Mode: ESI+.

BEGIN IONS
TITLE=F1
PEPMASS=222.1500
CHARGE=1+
222.150 100 C13H20NO2+ precursor
204.139 18 C13H18NO+ loss of H2O
150.092 11 C9H12NO+ loss of C4H8O
190.087 7
204.103 7
177.091 7
163.076 6 C10H11O2+ loss of C3H9N
163.112 5 C11H15O+ loss of C2H5NO
176.144 5 C12H18N+ loss of CH2O2
176.107 5 C11H14NO+ loss of C2H6O
107.086 5 C8H11+
135.081 5
108.082 4 C7H10N+
205.098 4
161.097 4 C11H13O+ loss of C2H7NO
119.086 4 C9H11+
149.097 4 C10H13O+ loss of C3H7NO
176.071 4
121.066 4 C8H9O+
133.102 4
162.091 3 C10H12NO+ loss of C3H8O
204.066 3
105.071 3 C8H9+
121.102 3
93.071 3 C7H9+
178.087 3 C10H12NO2+ loss of C3H8
149.061 3 C9H9O2+ loss of C4H11N
192.139 3 C12H18NO+ loss of CH2O
END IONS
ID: Composition C13H20NO2+; not identified further. (p = 0.99). Retention time: 4.1 min.

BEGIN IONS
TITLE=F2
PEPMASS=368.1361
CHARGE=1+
350.124 100 C17H20NO7+ loss of H2O
349.140 63
368.138 61 C17H22NO8+ precursor
304.120 60 C16H18NO5+ loss of CH2O2 + H2O
351.109 46 C17H19O8+ loss of NH3
215.107 38 C14H15O2+
201.092 37 C13H13O2+
217.087 37 C13H13O3+
290.104 35 C15H16NO5+ loss of C2H6O3
136.076 35 C8H10NO+
173.097 34 C12H13O+
350.163 34
335.126 34
333.099 33 C17H17O7+ loss of H2O + NH3
164.071 33 C9H10NO2+
175.076 32 C11H11O2+
322.132 31 C16H20NO6+ loss of CH2O2
231.103 30 C14H15O3+
219.103 30 C13H15O3+
124.077 30 C7H10NO+
161.097 30 C11H13O+
189.093 29 C12H13O2+
261.115 29
332.114 29 C17H18NO6+ loss of 2 H2O
159.081 29 C11H11O+
305.104 29 C16H17O6+ loss of CH5NO2
245.083 27 C14H13O4+
199.113 27 C14H15O+
END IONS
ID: Composition C17H22NO8+; not identified further. (p = 0.94). Retention time: 4.2 min.

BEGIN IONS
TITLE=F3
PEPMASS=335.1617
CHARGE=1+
303.135 100 C16H19N2O4+ loss of CH4O
335.162 84 C17H23N2O5+ precursor
229.102 14
317.150 14 C17H21N2O4+ loss of H2O
318.137 10 C17H20NO5+ loss of NH3
304.143 10
317.112 9
303.100 8
289.113 8
271.107 8
230.106 7
290.140 6 C16H20NO4+ loss of CH3NO
318.100 5
201.092 5 C13H13O2+
275.139 5 C15H19N2O3+ loss of C2H4O2
109.066 5 C7H9O+
105.071 5 C8H9+
275.103 5 C14H15N2O4+ loss of C3H8O
215.107 4 C14H15O2+
145.102 4 C11H13+
157.102 4 C12H13+
185.097 4 C13H13O+
215.129 4
246.114 4
289.150 4
317.188 4
173.097 4
79.055 4
END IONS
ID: Composition C17H23N2O5+; not identified further. (p = 0.90). Retention time: 4.2 min.

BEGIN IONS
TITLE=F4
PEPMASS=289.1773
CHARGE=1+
86.098 100 C5H12N+
146.118 68 C7H16NO2+
84.046 36 C4H6NO+
144.066 15 C6H10NO3+
272.150 11 C13H22NO5+ loss of NH3
212.129 10 C11H18NO3+ loss of C2H7NO2
116.072 5 C5H10NO2+
147.122 4
87.101 3
184.134 3
156.066 3
257.129 2
END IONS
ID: Likely formula C13H24N2O5 ([M+H]+, ion C13H25N2O5+). Class: Carboxylic acids and derivatives. (p = 1.00). Retention time: 4.2 min.
Ranked candidates for C13H24N2O5 [M+H]+: COC(=O)C(N)CCC(=O)NC(CC(C)C)C(=O)OC (in silico), p=0.13; something else, p=0.87

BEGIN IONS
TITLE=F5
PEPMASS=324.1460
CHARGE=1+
324.147 100 C16H22NO6+ precursor
306.136 56 C16H20NO5+ loss of H2O
120.082 41 C8H10N+
307.127 31
306.099 30
173.097 29 C12H13O+
124.077 28 C7H10NO+
278.142 25 C15H20NO4+ loss of CH2O2
278.106 25
279.133 23
176.093 23 C7H14NO4+
232.098 23 C13H14NO3+ loss of C3H8O3
246.113 22 C14H16NO3+ loss of C2H6O3
292.120 22 C15H18NO5+ loss of CH4O
117.056 22 C5H9O3+
147.081 22 C10H11O+
261.111 21
201.092 21 C13H13O2+
260.130 20 C15H18NO3+ loss of CH2O2 + H2O
119.087 19 C9H11+
293.115 19
135.081 19
275.104 19
260.095 19 C14H14NO4+ loss of C2H8O2
177.091 19 C11H13O2+
305.151 18
93.071 18 C7H9+
215.108 18 C14H15O2+
END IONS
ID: Composition C16H22NO6+; not identified further. (p = 0.99). Retention time: 4.3 min.

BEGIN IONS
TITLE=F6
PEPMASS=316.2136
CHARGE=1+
102.092 100 C5H12NO+
123.118 22 C9H15+
86.098 22 C5H12N+
316.217 21 C16H30NO5+ precursor
157.134 11
81.071 7 C6H9+
84.082 6 C5H10N+
62.061 6 C2H8NO+
115.040 6 C5H7O3+
185.129 5
128.108 5 C7H14NO+
299.104 4
103.096 3
95.087 3
299.137 2
203.141 2
271.139 2
119.087 2
95.050 2
70.066 2
58.066 2
107.087 2
185.097 2
271.102 2
END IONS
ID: Likely formula C16H29NO5 ([M+H]+, ion C16H30NO5+). Class: Fatty Acyls. (p = 0.93). Retention time: 4.1 min.
Ranked candidates for C16H29NO5 [M+H]+: COC(=O)CCC(=O)OCCN1C(C)(C)CC(O)CC1(C)C, p=0.10; CC1(C)CC(OC(=O)CCCC(=O)O)CC(C)(C)N1CCO (in silico), p=0.04; COC(=O)CCC(=O)OC1CC(C)(C)N(CCO)C(C)(C)C1 (in silico), p=0.04; something else, p=0.82

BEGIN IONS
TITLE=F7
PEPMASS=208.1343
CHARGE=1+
208.135 100 C12H18NO2+ precursor
190.123 12 C12H16NO+ loss of H2O
191.083 8
176.108 6 C11H14NO+ loss of CH4O
149.097 5 C10H13O+ loss of C2H5NO
135.081 5
162.092 5 C10H12NO+ loss of C2H6O
163.076 5 C10H11O2+ loss of C2H7N
190.087 5
181.073 4
121.066 4 C8H9O+ loss of C4H9NO
176.071 4
149.061 3 C9H9O2+ loss of C3H9N
119.086 3 C9H11+ loss of C3H7NO2
107.087 3 C8H11+
93.071 3 C7H9+
164.071 3 C9H10NO2+ loss of C3H8
105.071 3 C8H9+
121.102 3
123.081 3
151.064 3 C8H9NO2+•
164.107 3 C10H14NO+ loss of C2H4O
180.102 2 C10H14NO2+ loss of C2H4
91.055 2 C7H7+
109.066 2 C7H9O+ loss of C5H9NO
79.055 2 C6H7+
145.102 2 C11H13+ loss of CH5NO2
163.112 2 C11H15O+ loss of CH3NO
END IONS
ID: Composition C12H18NO2+; not identified further. (p = 0.98). Retention time: 4.0 min.

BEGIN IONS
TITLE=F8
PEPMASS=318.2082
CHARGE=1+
318.209 100 C19H28NO3+ precursor
245.178 8 C16H23NO+•
301.118 7
287.142 7
300.163 6
273.118 5
301.154 4
157.102 4 C12H13+
143.087 3 C11H11+
199.113 3 C14H15O+
185.096 3 C13H13O+
213.093 3
245.129 3
171.118 3 C13H15+
83.050 3 C5H7O+
227.109 3
300.130 3
258.151 3 C16H20NO2+ loss of C3H8O
111.045 3 C6H7O2+
187.114 2 C13H15O+
121.066 2 C8H9O+
145.102 2 C11H13+
93.071 2 C7H9+
183.118 2 C14H15+
259.105 2
101.061 2 C5H9O2+
81.071 2 C6H9+
109.066 2 C7H9O+
END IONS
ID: Composition C19H28NO3+; not identified further. (p = 0.99). Retention time: 4.3 min.

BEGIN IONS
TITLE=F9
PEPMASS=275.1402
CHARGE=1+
275.140 100 C15H19N2O3+ precursor
230.118 22 C14H16NO2+ loss of CH3NO
113.061 18 C6H9O2+
257.129 17 C15H17N2O2+ loss of H2O
258.113 17 C15H16NO3+ loss of NH3
86.098 13 C5H12N+
122.061 12 C7H8NO+
136.077 10 C8H10NO+
204.139 9 C13H18NO+ loss of C2HNO2
229.121 9
231.115 8 C13H15N2O2+ loss of C2H4O
232.134 8 C14H18NO2+ loss of HNCO
146.118 8
188.107 8 C12H14NO+ loss of C3H5NO2
159.117 8 C12H15+
215.107 7 C14H15O2+ loss of CH4N2O
257.092 7
84.046 7 C4H6NO+
161.096 6 C11H13O+
187.112 6 C13H15O+ loss of C2H4N2O2
202.087 6 C12H12NO2+ loss of C3H7NO
133.102 6
202.122 6
243.114 6 C14H15N2O2+ loss of CH4O
119.086 6 C9H11+
187.075 6
145.102 6 C11H13+
205.098 6 C11H13N2O2+ loss of C4H6O
END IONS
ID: Tentative composition C15H19N2O3+. (p = 0.82). Retention time: 4.3 min.

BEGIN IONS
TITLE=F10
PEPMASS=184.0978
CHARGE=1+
124.077 100 C7H10NO+ loss of C2H4O2
184.098 59 C9H14NO3+ precursor
152.071 42 C8H10NO2+ loss of CH4O
110.061 35 C6H8NO+ loss of C3H6O2
138.092 19 C8H12NO+ loss of CH2O2
125.060 19 C7H9O2+ loss of C2H5NO
166.087 18 C9H12NO2+ loss of H2O
123.081 9
85.029 7 C4H5O2+ loss of C5H9NO
97.066 6 C6H9O+ loss of C3H5NO2
99.045 6 C5H7O2+ loss of C4H7NO
95.086 5 C7H11+ loss of C2H3NO3
139.076 5 C8H11O2+ loss of CH3NO
81.071 5 C6H9+
125.080 5
96.082 4 C6H10N+ loss of C3H4O3
165.092 4
93.071 4 C7H9+ loss of C2H5NO3
167.071 4 C9H11O3+ loss of NH3
137.097 4
127.040 4
121.066 3
79.055 3
109.066 3
142.087 3
156.102 3
153.075 3
122.097 3
END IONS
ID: Likely formula C9H13NO3 ([M+H]+, ion C9H14NO3+). (p = 0.78). Retention time: 4.3 min.

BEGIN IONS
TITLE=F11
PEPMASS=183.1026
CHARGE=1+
99.045 100 C5H7O2+ loss of C5H8O
125.061 90 C7H9O2+ loss of C3H6O
123.081 78
165.092 59 C10H13O2+ loss of H2O
183.102 58 C10H15O3+ precursor
137.097 52 C9H13O+ loss of CH2O2
95.087 40 C7H11+ loss of C3H4O3
97.066 33 C6H9O+ loss of C4H6O2
155.107 29 C9H15O2+ loss of CO
93.071 28 C7H9+ loss of C3H6O3
124.077 24
81.071 22 C6H9+
147.081 20 C10H11O+ loss of 2 H2O
109.102 19 C8H13+ loss of C2H2O3
119.086 18 C9H11+ loss of CH2O2 + H2O
71.050 18 C4H7O+
127.076 16 C7H11O2+ loss of C3H4O
142.087 16
109.066 15 C7H9O+ loss of C3H6O2
95.050 14 C6H7O+ loss of C4H8O2
141.092 13 C8H13O2+ loss of C2H2O
113.965 13
137.061 12 C8H9O2+ loss of C2H6O
131.975 12
67.055 11 C5H7+
110.061 10
136.076 9
83.050 9 C5H7O+
END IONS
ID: Composition C10H15O3+; not identified further. (p = 1.00). Retention time: 4.0 min.

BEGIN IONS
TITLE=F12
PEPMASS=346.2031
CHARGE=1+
346.203 100 C20H28NO4+ precursor
214.144 5 C11H20NO3+
86.098 4
102.056 4
329.153 4
315.137 4
301.112 3
329.111 3
119.086 3 C9H11+
328.128 3
197.097 2 C14H13O+
227.109 2 C15H15O2+
95.050 2 C6H7O+
83.050 2 C5H7O+
93.071 2 C7H9+
213.128 2 C15H17O+
121.066 2 C8H9O+
147.081 2 C10H11O+
213.092 2 C14H13O2+
241.088 2
301.150 2
114.092 2
175.076 2 C11H11O2+
185.097 2 C13H13O+
148.113 2
328.194 2 C20H26NO3+ loss of H2O
159.081 2 C11H11O+
95.087 2 C7H11+
END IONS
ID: Composition C20H28NO4+; not identified further. (p = 0.98). Retention time: 4.3 min.

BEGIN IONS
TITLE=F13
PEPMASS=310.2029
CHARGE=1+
120.082 100 C8H10N+
180.103 46 C10H14NO2+
84.045 21 C4H6NO+
121.085 19
310.202 18 C17H28NO4+ precursor
181.106 12
292.118 8
121.066 7 C8H9O+
186.092 6
130.051 6 C5H8NO3+
163.076 4
246.113 4
232.098 3
131.049 3
187.096 3
293.118 2
END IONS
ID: Composition C17H28NO4+; not identified further. (p = 0.94). Retention time: 4.3 min.

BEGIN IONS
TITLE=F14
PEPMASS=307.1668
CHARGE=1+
307.167 100 C16H23N2O4+ precursor
275.140 77 C15H19N2O3+ loss of CH4O
289.155 55 C16H21N2O3+ loss of H2O
290.104 10
289.119 10
229.135 10 C14H17N2O+ loss of C2H6O3
276.146 8
261.123 6
173.096 5 C12H13O+
290.141 5 C16H20NO4+ loss of NH3
216.126 5
248.129 5 C14H18NO3+ loss of C2H5NO
247.146 5 C14H19N2O2+ loss of C2H4O2
201.091 4 C13H13O2+
262.108 4 C14H16NO4+ loss of C2H7N
230.083 4 C13H12NO3+ loss of C3H11NO
124.077 4 C7H10NO+
264.198 4
219.103 4 C13H15O3+ loss of C3H8N2O
137.047 4
246.114 4 C14H16NO3+ loss of C2H7NO
119.086 4 C9H11+
275.109 4
244.099 4 C14H14NO3+ loss of C2H9NO
187.076 4 C12H11O2+
243.104 4 C15H15O3+ loss of CH8N2O
145.102 3 C11H13+
93.071 3 C7H9+
END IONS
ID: Composition C16H23N2O4+; not identified further. (p = 0.97). Retention time: 4.2 min.

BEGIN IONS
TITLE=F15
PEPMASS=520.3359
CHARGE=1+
89.061 100 C4H9O2+ from *CCOCCO
133.087 58
177.113 18 C8H17O4+ from *CCOCCOCCOCCO
87.045 9 C4H7O2+
503.309 9 C22H47O12+ loss of NH3
221.139 3 C10H21O5+ from *CCOCCOCCOCCOCCO
131.071 3 C6H11O3+
134.090 3
107.071 2
90.064 2
END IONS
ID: C22H46O12, seen as [M+NH4]+. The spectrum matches undecaethylene glycol, O(CCO)CCOCCOCCOCCOCCOCCOCCOCCOCCOCCO (MSI level 2). Retention time: 4.3 min.

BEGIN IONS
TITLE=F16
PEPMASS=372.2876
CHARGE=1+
372.288 100 C19H38N3O4+ precursor
114.092 46 C6H12NO+
242.176 37 C13H24NO3+
259.203 29 C13H27N2O3+
146.118 16 C7H16NO2+
355.260 13 C19H35N2O4+ loss of NH3
227.176 12 C12H23N2O2+
129.092 9 C7H13O2+
96.082 8 C6H10N+
69.071 7 C5H9+
209.166 7 C12H21N2O+
86.098 7 C5H12N+
109.066 5 C7H9O+
70.066 4 C4H8N+
79.055 4 C6H7+
97.066 4 C6H9O+
93.071 4 C7H9+
239.109 4
119.086 4 C9H11+
354.118 4
135.081 4
95.050 4 C6H7O+
99.045 4 C5H7O2+
354.156 4
191.108 4 C12H15O2+
294.099 4
354.277 4 C19H36N3O3+ loss of H2O
89.061 4
END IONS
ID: Likely formula C19H37N3O4 ([M+H]+, ion C19H38N3O4+). (p = 0.97). Retention time: 4.2 min.

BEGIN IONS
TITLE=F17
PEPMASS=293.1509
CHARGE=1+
293.152 100 C15H21N2O4+ precursor
261.125 27 C14H17N2O3+ loss of CH4O
262.107 16 C14H16NO4+ loss of CH5N
275.140 14 C15H19N2O3+ loss of H2O
124.077 13 C7H10NO+
276.125 12 C15H18NO4+ loss of NH3
248.129 12 C14H18NO3+ loss of CH3NO
216.103 8 C13H14NO2+ loss of C2H7NO2
122.061 7 C7H8NO+
244.098 6 C14H14NO3+ loss of CH7NO
275.102 6
247.148 5
202.124 4 C13H16NO+ loss of C2H5NO3
234.114 4 C13H16NO3+ loss of C2H5NO
276.089 4
204.139 4 C13H18NO+ loss of C2H3NO3
230.118 4 C14H16NO2+ loss of CH5NO2
187.112 4
276.161 4
159.081 4 C11H11O+
159.118 4 C12H15+
202.088 3 C12H12NO2+ loss of C3H9NO2
138.129 3 C9H16N+
230.083 3 C13H12NO3+ loss of C2H9NO
247.100 3
176.108 3 C11H14NO+
204.103 3 C12H14NO2+ loss of C3H7NO2
248.093 3 C13H14NO4+ loss of C2H7N
END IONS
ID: Composition C15H21N2O4+; not identified further. (p = 0.99). Retention time: 4.1 min.

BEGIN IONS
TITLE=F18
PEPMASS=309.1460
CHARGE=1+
309.146 100 C15H21N2O5+ precursor
292.119 39 C15H18NO5+ loss of NH3
291.134 28 C15H19N2O4+ loss of H2O
120.082 27 C8H10N+
277.120 25 C14H17N2O4+ loss of CH4O
246.113 24 C14H16NO3+ loss of CH5NO2
263.140 19 C14H19N2O3+ loss of CH2O2
264.125 16 C14H18NO4+ loss of CH3NO
166.087 16 C9H12NO2+
218.118 15 C13H16NO2+ loss of C2H5NO3
291.098 12
84.046 11 C4H6NO+
124.076 11 C7H10NO+
292.083 10
119.086 10 C9H11+
203.107 9 C13H15O2+
161.097 9 C11H13O+
175.113 9 C12H15O+
159.082 9 C11H11O+
274.108 8 C15H16NO4+ loss of H2O + NH3
138.092 8 C8H12NO+
189.091 8 C12H13O2+
278.100 8
249.124 8 C13H17N2O3+ loss of C2H4O2
291.171 8
232.097 8 C13H14NO3+ loss of C2H7NO2
292.156 8
204.104 8 C12H14NO2+
END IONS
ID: Composition C15H21N2O5+; not identified further. (p = 1.00). Retention time: 4.0 min.

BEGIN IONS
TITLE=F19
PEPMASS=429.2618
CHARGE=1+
411.252 100 C21H35N2O6+ loss of H2O
393.239 46 C21H33N2O5+ loss of 2 H2O
86.098 31 C5H12N+
166.087 25 C9H12NO2+
72.082 24 C4H10N+
412.255 18
147.118 16 C11H15+
124.077 16 C7H10NO+
148.076 14 C9H10NO+
375.230 14 C21H31N2O4+ loss of 3 H2O
70.066 13 C4H8N+
121.065 12 C8H9O+
119.086 12 C9H11+
120.082 10 C8H10N+
107.086 10 C8H11+
111.045 10 C6H7O2+
149.061 10 C9H9O2+
99.045 10 C5H7O2+
199.076 9 C13H11O2+
81.071 9 C6H9+
107.050 9 C7H7O+
192.140 8 C12H18NO+
93.071 8 C7H9+
394.245 8
69.035 8 C4H5O+
184.097 8 C9H14NO3+
105.071 8 C8H9+
412.150 8
END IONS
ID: Likely formula C21H36N2O7 ([M+H]+, ion C21H37N2O7+). (p = 0.91). Retention time: 4.2 min.

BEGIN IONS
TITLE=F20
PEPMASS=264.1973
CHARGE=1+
264.197 100 C16H26NO2+ precursor
121.102 19
124.113 7 C8H14N+
58.066 7 C3H8N+
149.097 7 C10H13O+
107.086 7 C8H11+
246.112 6
98.097 6 C6H12N+
105.071 5 C8H9+
167.108 5 C10H15O2+ loss of C6H11N
218.118 5
219.103 4
246.186 4 C16H24NO+ loss of H2O
159.082 4
173.097 4
247.109 4
247.147 4
231.114 4
246.150 4
124.076 3 C7H10NO+
246.077 3
175.112 3 C12H15O+ loss of C4H11NO
191.107 3
177.091 3 C11H13O2+ loss of C5H13N
145.102 3 C11H13+
93.071 3 C7H9+
220.134 3 C13H18NO2+ loss of C3H8
119.086 3 C9H11+
END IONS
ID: Composition C16H26NO2+; not identified further. (p = 0.99). Retention time: 4.3 min.

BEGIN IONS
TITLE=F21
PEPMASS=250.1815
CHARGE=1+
250.182 100 C15H24NO2+ precursor
91.055 27 C7H7+
232.098 17
120.082 12 C8H10N+
158.118 11 C8H16NO2+ loss of C7H8
180.103 10 C10H14NO2+ loss of C5H10
232.134 8
204.103 7
109.102 7 C8H13+
231.151 5
163.076 5 C10H11O2+ loss of C5H13N
205.087 5
105.071 5 C8H9+
233.132 5
206.119 5 C12H16NO2+ loss of C3H8
233.094 5
161.097 4 C11H13O+ loss of C4H11NO
129.092 4 C7H13O2+
190.123 4 C12H16NO+ loss of C3H8O
191.069 4
204.139 3 C13H18NO+ loss of C2H6O
133.102 3
222.113 3
119.087 3 C9H11+
190.087 3
159.081 3
58.066 3 C3H8N+
177.090 3
END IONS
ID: Likely formula C15H23NO2 ([M+H]+, ion C15H24NO2+). (p = 0.95). Retention time: 4.0 min.

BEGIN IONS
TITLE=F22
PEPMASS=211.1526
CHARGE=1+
211.153 100 C13H23S+ precursor
95.087 13 C7H11+
81.071 12 C6H9+
101.043 10 C5H9S+
121.102 9
107.086 8 C8H11+
141.074 7 C8H13S+ loss of C5H10
129.074 7 C7H13S+ loss of C6H10
93.071 6 C7H9+
109.102 6 C8H13+
115.058 5 C6H11S+ loss of C7H12
177.165 5 C13H21+ loss of H2S
155.090 4 C9H15S+ loss of C4H8
69.071 4 C5H9+
135.117 4 C10H15+ loss of C3H8S
151.076 4
79.055 4 C6H7+
123.081 3
152.071 3
67.055 3 C5H7+
109.066 3
165.092 3
194.118 3
193.170 3
87.027 3 C4H7S+
194.082 3
166.087 2
124.077 2
END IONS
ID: Composition C13H23S+; not identified further. (p = 0.99). Retention time: 4.0 min.

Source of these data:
Listed for the study as a whole: Synechococcus, environmental samples
Acquired on: Q Exactive
Method: Pos mode, MS2
Data set: Dissolved organic matter and algal extract Interlab Study 2021
Keywords: Marine water, Phytoplankton
Accession: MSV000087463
